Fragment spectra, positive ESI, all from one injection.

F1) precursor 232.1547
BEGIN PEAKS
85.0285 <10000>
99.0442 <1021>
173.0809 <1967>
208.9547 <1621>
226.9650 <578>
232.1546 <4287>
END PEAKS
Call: Level 3: CAR 4:0 | C11H21NO4 | [M+H]+. tR 47 s.
Peak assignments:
m/z 85.0285 C4H5O2+
m/z 99.0442 C5H7O2+
m/z 173.0809 C8H13O4+ loss of C3H9N
m/z 232.1546 C11H22NO4+ (precursor)

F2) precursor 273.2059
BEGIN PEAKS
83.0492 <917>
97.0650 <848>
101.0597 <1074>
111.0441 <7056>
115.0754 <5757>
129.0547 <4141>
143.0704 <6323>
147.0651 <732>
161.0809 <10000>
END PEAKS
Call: C15H29O4+; most likely C15H28O4 as [M+H]+. No structure assigned. (p = 0.99). tR 49 s.
Peak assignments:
m/z 83.0492 C5H7O+
m/z 97.0650 C6H9O+
m/z 101.0597 C5H9O2+
m/z 111.0441 C6H7O2+
m/z 115.0754 C6H11O2+
m/z 129.0547 C6H9O3+
m/z 143.0704 C7H11O3+
m/z 147.0651 C6H11O4+
m/z 161.0809 C7H13O4+

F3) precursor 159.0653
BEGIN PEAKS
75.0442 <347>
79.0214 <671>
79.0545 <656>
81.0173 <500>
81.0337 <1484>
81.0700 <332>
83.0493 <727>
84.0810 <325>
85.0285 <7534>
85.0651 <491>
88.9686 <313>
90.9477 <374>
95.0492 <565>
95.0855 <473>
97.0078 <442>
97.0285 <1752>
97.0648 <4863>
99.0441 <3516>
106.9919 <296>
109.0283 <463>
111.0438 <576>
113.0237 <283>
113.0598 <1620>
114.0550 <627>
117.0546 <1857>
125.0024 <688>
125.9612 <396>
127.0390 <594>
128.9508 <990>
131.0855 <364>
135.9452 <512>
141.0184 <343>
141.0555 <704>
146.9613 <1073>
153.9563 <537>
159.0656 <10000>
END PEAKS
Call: Ion formula C7H11O4+; adduct and structure open. (p = 1.00). tR 50 s.
Peak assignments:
m/z 75.0442 C3H7O2+ loss of C4H4O2
m/z 79.0545 C6H7+ loss of CH4O4
m/z 81.0337 C5H5O+ loss of C2H6O3
m/z 81.0700 C6H9+ loss of CH2O4
m/z 83.0493 C5H7O+ loss of C2H4O3
m/z 85.0285 C4H5O2+ loss of C3H6O2
m/z 85.0651 C5H9O+ loss of C2H2O3
m/z 95.0492 C6H7O+ loss of CH2O2 + H2O
m/z 97.0285 C5H5O2+ loss of C2H6O2
m/z 97.0648 C6H9O+ loss of CH2O3
m/z 99.0441 C5H7O2+ loss of C2H4O2
m/z 109.0283 C6H5O2+ loss of CH6O2
m/z 111.0438 C6H7O2+ loss of CH4O2
m/z 113.0598 C6H9O2+ loss of CH2O2
m/z 117.0546 C5H9O3+ loss of C2H2O
m/z 127.0390 C6H7O3+ loss of CH4O
m/z 141.0555 C7H9O3+ loss of H2O
m/z 159.0656 C7H11O4+ (precursor)

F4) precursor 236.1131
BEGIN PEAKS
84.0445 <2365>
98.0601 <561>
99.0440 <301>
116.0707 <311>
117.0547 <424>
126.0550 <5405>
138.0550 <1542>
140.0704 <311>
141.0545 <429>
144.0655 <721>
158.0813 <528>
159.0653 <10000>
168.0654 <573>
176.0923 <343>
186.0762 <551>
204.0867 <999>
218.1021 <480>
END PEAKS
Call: C9H18NO6+; most likely C9H17NO6 as [M+H]+. No structure assigned. (p = 0.90). tR 54 s.
Peak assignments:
m/z 84.0445 C4H6NO+
m/z 98.0601 C5H8NO+
m/z 117.0547 C5H9O3+
m/z 126.0550 C6H8NO2+
m/z 138.0550 C7H8NO2+ loss of C2H10O4
m/z 141.0545 C7H9O3+ loss of C2H9NO3
m/z 144.0655 C6H10NO3+ loss of C3H8O3
m/z 158.0813 C7H12NO3+ loss of C2H6O3
m/z 159.0653 C7H11O4+ loss of C2H7NO2
m/z 168.0654 C8H10NO3+ loss of CH8O3
m/z 186.0762 C8H12NO4+ loss of CH6O2
m/z 204.0867 C8H14NO5+ loss of CH4O
m/z 218.1021 C9H16NO5+ loss of H2O

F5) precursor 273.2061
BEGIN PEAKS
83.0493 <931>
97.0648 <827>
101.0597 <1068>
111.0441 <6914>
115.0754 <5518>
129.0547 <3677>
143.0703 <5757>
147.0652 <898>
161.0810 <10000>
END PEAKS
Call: C15H29O4+; most likely C15H28O4 as [M+H]+. No structure assigned. (p = 0.99). tR 44 s.
Peak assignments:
m/z 83.0493 C5H7O+
m/z 97.0648 C6H9O+
m/z 101.0597 C5H9O2+
m/z 111.0441 C6H7O2+
m/z 115.0754 C6H11O2+
m/z 129.0547 C6H9O3+
m/z 143.0703 C7H11O3+
m/z 147.0652 C6H11O4+
m/z 161.0810 C7H13O4+

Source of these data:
Source given for the study: environmental samples
MS platform: Q Exactive
This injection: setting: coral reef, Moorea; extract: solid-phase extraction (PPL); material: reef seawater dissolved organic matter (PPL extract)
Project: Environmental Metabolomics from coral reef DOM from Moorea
